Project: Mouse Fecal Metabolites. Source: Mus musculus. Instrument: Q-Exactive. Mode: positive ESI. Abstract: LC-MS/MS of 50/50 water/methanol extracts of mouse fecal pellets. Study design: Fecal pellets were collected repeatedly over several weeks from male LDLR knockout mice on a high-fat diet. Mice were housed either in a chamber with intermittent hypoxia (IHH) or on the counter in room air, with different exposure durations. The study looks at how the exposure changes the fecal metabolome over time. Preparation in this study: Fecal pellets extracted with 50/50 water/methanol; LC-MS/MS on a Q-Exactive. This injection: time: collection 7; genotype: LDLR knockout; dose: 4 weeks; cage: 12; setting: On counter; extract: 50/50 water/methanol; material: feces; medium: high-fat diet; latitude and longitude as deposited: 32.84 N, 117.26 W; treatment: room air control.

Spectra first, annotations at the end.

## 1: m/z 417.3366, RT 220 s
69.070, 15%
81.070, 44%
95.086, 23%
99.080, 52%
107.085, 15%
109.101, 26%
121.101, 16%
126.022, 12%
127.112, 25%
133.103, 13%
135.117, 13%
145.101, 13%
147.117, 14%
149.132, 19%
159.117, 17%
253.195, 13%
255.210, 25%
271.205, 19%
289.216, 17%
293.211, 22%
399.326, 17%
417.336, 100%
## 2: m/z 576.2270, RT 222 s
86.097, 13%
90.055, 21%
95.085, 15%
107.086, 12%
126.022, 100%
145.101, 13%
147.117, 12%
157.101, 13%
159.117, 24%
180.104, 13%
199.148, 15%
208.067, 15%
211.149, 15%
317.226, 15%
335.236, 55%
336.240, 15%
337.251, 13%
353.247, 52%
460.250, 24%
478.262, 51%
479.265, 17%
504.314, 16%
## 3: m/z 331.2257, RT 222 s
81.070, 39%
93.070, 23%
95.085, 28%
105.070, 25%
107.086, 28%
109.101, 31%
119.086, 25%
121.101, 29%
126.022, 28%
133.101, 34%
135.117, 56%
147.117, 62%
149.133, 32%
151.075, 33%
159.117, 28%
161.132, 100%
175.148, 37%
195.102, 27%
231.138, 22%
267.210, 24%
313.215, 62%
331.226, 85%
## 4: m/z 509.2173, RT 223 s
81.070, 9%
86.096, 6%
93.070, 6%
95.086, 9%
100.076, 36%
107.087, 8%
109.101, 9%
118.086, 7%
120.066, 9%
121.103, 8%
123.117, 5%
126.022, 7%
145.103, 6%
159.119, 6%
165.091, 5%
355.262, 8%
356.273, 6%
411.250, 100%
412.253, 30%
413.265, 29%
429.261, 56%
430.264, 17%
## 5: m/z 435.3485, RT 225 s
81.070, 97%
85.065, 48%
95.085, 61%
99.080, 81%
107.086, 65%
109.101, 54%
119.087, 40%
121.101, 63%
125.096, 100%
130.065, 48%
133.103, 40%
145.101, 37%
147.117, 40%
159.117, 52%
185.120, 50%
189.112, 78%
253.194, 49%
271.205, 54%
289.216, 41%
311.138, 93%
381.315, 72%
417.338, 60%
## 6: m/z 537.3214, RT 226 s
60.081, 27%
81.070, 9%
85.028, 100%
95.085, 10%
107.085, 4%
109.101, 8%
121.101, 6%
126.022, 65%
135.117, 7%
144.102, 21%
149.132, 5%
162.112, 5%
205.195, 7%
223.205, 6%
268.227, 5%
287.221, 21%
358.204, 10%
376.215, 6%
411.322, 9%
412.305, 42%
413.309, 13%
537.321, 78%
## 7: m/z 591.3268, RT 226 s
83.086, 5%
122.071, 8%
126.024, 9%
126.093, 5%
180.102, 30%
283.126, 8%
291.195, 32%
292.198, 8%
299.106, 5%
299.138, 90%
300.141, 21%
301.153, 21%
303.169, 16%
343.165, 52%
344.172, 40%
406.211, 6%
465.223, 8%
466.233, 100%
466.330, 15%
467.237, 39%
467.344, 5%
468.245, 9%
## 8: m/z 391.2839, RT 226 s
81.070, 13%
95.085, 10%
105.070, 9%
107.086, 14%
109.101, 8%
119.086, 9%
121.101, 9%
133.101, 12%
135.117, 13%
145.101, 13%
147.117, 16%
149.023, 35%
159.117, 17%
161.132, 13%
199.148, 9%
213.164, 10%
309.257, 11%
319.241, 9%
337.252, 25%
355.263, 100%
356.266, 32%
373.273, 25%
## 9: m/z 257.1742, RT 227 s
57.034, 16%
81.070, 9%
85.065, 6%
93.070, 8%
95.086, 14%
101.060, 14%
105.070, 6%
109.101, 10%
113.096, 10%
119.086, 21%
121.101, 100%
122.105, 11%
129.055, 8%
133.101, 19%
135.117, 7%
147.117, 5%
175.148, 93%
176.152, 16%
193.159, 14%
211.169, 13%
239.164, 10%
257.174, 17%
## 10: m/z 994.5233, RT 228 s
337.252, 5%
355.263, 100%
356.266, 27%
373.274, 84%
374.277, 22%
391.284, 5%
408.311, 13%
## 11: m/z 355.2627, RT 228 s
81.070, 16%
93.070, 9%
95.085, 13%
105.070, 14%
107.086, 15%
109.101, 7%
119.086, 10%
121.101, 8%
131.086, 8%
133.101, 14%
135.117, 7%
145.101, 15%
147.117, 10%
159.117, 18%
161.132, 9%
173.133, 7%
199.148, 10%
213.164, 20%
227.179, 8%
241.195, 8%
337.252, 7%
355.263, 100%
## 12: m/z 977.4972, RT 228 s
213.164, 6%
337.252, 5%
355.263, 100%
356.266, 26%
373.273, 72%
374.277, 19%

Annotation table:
1 (417.3366): Ion formula C27H45O3+; adduct and structure open.
Annotated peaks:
- 69.070: C5H9+
- 81.070: C6H9+
- 95.086: C7H11+
- 99.080: C6H11O+
- 107.085: C8H11+
- 109.101: C8H13+
- 121.101: C9H13+
- 127.112: C8H15O+
- 135.117: C10H15+
- 145.101: C11H13+
- 147.117: C11H15+
- 149.132: C11H17+
- 159.117: C12H15+
- 255.210: C19H27+ (loss of C8H18O3)
- 271.205: C19H27O+ (loss of C8H18O2)
- 289.216: C19H29O2+ (loss of C8H16O)
- 293.211: C18H29O3+ (loss of C9H16)
- 399.326: C27H43O2+ (loss of H2O)
- 417.336: C27H45O3+ (precursor)
2 (576.2270): Ion formula C26H42NO9S2+; adduct and structure open.
Annotated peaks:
- 86.097: C5H12N+
- 90.055: C3H8NO2+
- 95.085: C7H11+
- 107.086: C8H11+
- 126.022: C2H8NO3S+
- 145.101: C11H13+
- 147.117: C11H15+
- 157.101: C12H13+
- 159.117: C12H15+
- 180.104: C7H18NO2S+
- 199.148: C15H19+
- 211.149: C16H19+
- 317.226: C24H29+
- 335.236: C24H31O+
- 337.251: C24H33O+
- 353.247: C24H33O2+
- 460.250: C23H40O7S+•
- 478.262: C26H40NO5S+ (loss of H2O4S)
3 (331.2257): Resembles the [M+H-H2O]+ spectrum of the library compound (CC(CC(=O)O)C1CCC2C3CC(O)C4CC(O)CCC4(C)C3CCC12C, m/z 361.2737); the precursor differs by -C2H6. That gives C21H31O3+. Treat the relationship as a lead only.
Annotated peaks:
- 95.085: C7H11+
- 105.070: C8H9+
- 107.086: C8H11+
- 109.101: C8H13+
- 119.086: C9H11+
- 121.101: C9H13+
- 133.101: C10H13+ (loss of C11H18O3)
- 135.117: C10H15+ (loss of C11H16O3)
- 147.117: C11H15+ (loss of C10H16O3)
- 149.133: C11H17+ (loss of C10H14O3)
- 151.075: C9H11O2+ (loss of C12H20O)
- 159.117: C12H15+ (loss of C9H16O3)
- 161.132: C12H17+ (loss of C9H14O3)
- 175.148: C13H19+ (loss of C8H12O3)
- 231.138: C15H19O2+ (loss of C6H12O)
- 313.215: C21H29O2+ (loss of H2O)
- 331.226: C21H31O3+ (precursor)
4 (509.2173): Ion C24H38NaO8S+, likely [M+Na]+ of C24H38O8S; structure open.
Annotated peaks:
- 81.070: C6H9+
- 93.070: C7H9+
- 95.086: C7H11+
- 107.087: C8H11+
- 109.101: C8H13+
- 123.117: C9H15+
- 165.091: C10H13O2+
- 355.262: C22H36NaO2+ (loss of C2H2O6S)
- 411.250: C24H36NaO4+ (loss of H2O4S)
- 413.265: C24H38NaO4+ (loss of O4S)
- 429.261: C24H38NaO5+ (loss of SO3)
Ranked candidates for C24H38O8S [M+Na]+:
- CC(CCC(=O)O)C1CCC2C3C(OS(=O)(=O)O)CC4CC(=O)CCC4(C)C3CC(O)C12C (7%)
- CC(CCC(=O)O)C1CCC2C3C(O)CC4CC(OS(=O)(=O)O)CCC4(C)C3CC(=O)C12C (in silico) (4%)
- not listed (89%)
5 (435.3485): Ion formula C27H47O4+; adduct and structure open.
Annotated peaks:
- 81.070: C6H9+
- 85.065: C5H9O+
- 95.085: C7H11+
- 99.080: C6H11O+
- 107.086: C8H11+
- 109.101: C8H13+
- 121.101: C9H13+
- 125.096: C8H13O+
- 145.101: C11H13+
- 147.117: C11H15+
- 159.117: C12H15+
- 189.112: C9H17O4+
- 289.216: C19H29O2+ (loss of C8H18O2)
- 381.315: C27H41O+ (loss of 3 H2O)
- 417.338: C27H45O3+ (loss of H2O)
6 (537.3214): Ion C25H49N2O8S+, likely [M+H]+ of C25H48N2O8S; structure open. Class: Fatty Acyls.
Annotated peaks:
- 60.081: C3H10N+
- 81.070: C6H9+
- 85.028: C4H5O2+
- 95.085: C7H11+
- 107.085: C8H11+
- 109.101: C8H13+
- 121.101: C9H13+
- 126.022: C2H8NO3S+
- 135.117: C10H15+
- 144.102: C7H14NO2+
- 149.132: C11H17+
- 162.112: C7H16NO3+
- 205.195: C15H25+
- 223.205: C15H27O+
- 268.227: C16H30NO2+
- 287.221: C16H31O4+
- 358.204: C18H32NO4S+ (loss of C7H17NO4)
- 376.215: C18H34NO5S+ (loss of C7H15NO3)
- 411.322: C23H43N2O4+ (loss of C2H6O4S)
- 412.305: C23H42NO5+ (loss of C2H7NO3S)
- 537.321: C25H49N2O8S+ (precursor)
Ranked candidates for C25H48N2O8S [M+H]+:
- C[N+](C)(C)CC(CC(=O)[O-])OC(=O)CCCCCCCCCCCCCCC(=O)NCCS(=O)(=O)O (in silico) (21%)
- not listed (79%)
7 (591.3268): Unassigned.
8 (391.2839): [M+H-H2O]+, C24H40O5, CC(CCC(=O)O)C1CCC2C3C(O)CC4CC(O)CCC4(C)C3CC(O)C12C, cholic acid [level 2] Alternative with the same formula: Muricholic acid (CC(CCC(=O)O)C1CCC2C3C(O)C(O)C4CC(O)CCC4(C)C3CCC12C).
Annotated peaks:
- 81.070: C6H9+
- 95.085: C7H11+
- 105.070: C8H9+
- 107.086: C8H11+
- 109.101: C8H13+
- 119.086: C9H11+
- 121.101: C9H13+
- 133.101: C10H13+
- 135.117: C10H15+
- 145.101: C11H13+
- 147.117: C11H15+
- 149.023: C8H5O3+
- 159.117: C12H15+
- 161.132: C12H17+
- 199.148: C15H19+ (loss of C9H20O4)
- 213.164: C16H21+ (loss of C8H18O4)
- 309.257: C23H33+ (loss of CH6O4)
- 319.241: C24H31+ (loss of H8O4)
- 337.252: C24H33O+ (loss of 3 H2O)
- 355.263: C24H35O2+ (loss of 2 H2O)
- 373.273: C24H37O3+ (loss of H2O)
9 (257.1742): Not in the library, but it fragments like Dodecanedioic acid (O=C(O)CCCCCCCCCCC(=O)O) offset by +26.0157 = +C2H2. That gives C14H24O4 ([M+H]+). Treat the relationship as a lead only.
Annotated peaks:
- 57.034: C3H5O+
- 81.070: C6H9+ (loss of C8H16O4)
- 85.065: C5H9O+ (loss of C9H16O3)
- 93.070: C7H9+ (loss of C7H16O4)
- 95.086: C7H11+ (loss of C7H14O4)
- 101.060: C5H9O2+ (loss of C9H16O2)
- 105.070: C8H9+ (loss of C6H16O4)
- 109.101: C8H13+ (loss of C6H12O4)
- 119.086: C9H11+ (loss of C5H14O4)
- 121.101: C9H13+ (loss of C5H12O4)
- 133.101: C10H13+ (loss of C4H12O4)
- 135.117: C10H15+ (loss of C4H10O4)
- 147.117: C11H15+ (loss of C3H10O4)
- 175.148: C13H19+ (loss of CH6O4)
- 193.159: C13H21O+ (loss of CH2O2 + H2O)
- 211.169: C13H23O2+ (loss of CH2O2)
- 239.164: C14H23O3+ (loss of H2O)
- 257.174: C14H25O4+ (precursor)
10 (994.5233): Ion formula C48H84NO16S2+; adduct and structure open. Another ion of the same compound would help confirm this.
Annotated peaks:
- 337.252: C24H33O+
- 355.263: C24H35O2+
- 373.274: C24H37O3+
- 391.284: C24H39O4+
- 408.311: C24H42NO4+
11 (355.2627): Ion formula C24H35O2+; adduct and structure open. Class: Steroids and steroid derivatives. May be an in-source fragment.
Annotated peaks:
- 81.070: C6H9+
- 93.070: C7H9+
- 95.085: C7H11+
- 105.070: C8H9+
- 107.086: C8H11+
- 109.101: C8H13+
- 119.086: C9H11+
- 121.101: C9H13+
- 131.086: C10H11+
- 133.101: C10H13+
- 135.117: C10H15+
- 145.101: C11H13+
- 147.117: C11H15+
- 159.117: C12H15+ (loss of C12H20O2)
- 161.132: C12H17+ (loss of C12H18O2)
- 173.133: C13H17+ (loss of C11H18O2)
- 199.148: C15H19+ (loss of C9H16O2)
- 213.164: C16H21+ (loss of C8H14O2)
- 227.179: C17H23+ (loss of C7H12O2)
- 241.195: C18H25+ (loss of C6H10O2)
- 337.252: C24H33O+ (loss of H2O)
- 355.263: C24H35O2+ (precursor)
12 (977.4972): Ion formula C48H81O16S2+; adduct and structure open. Class: Steroids and steroid derivatives.
Annotated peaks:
- 213.164: C16H21+
- 337.252: C24H33O+
- 355.263: C24H35O2+
- 373.273: C24H37O3+
Ranked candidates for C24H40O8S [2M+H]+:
- Cholic acid 3-sulfate, CC(CCC(=O)O)C1CCC2C3C(O)CC4CC(OS(=O)(=O)O)CCC4(C)C3CC(O)C12C (13%)
- not listed (87%)
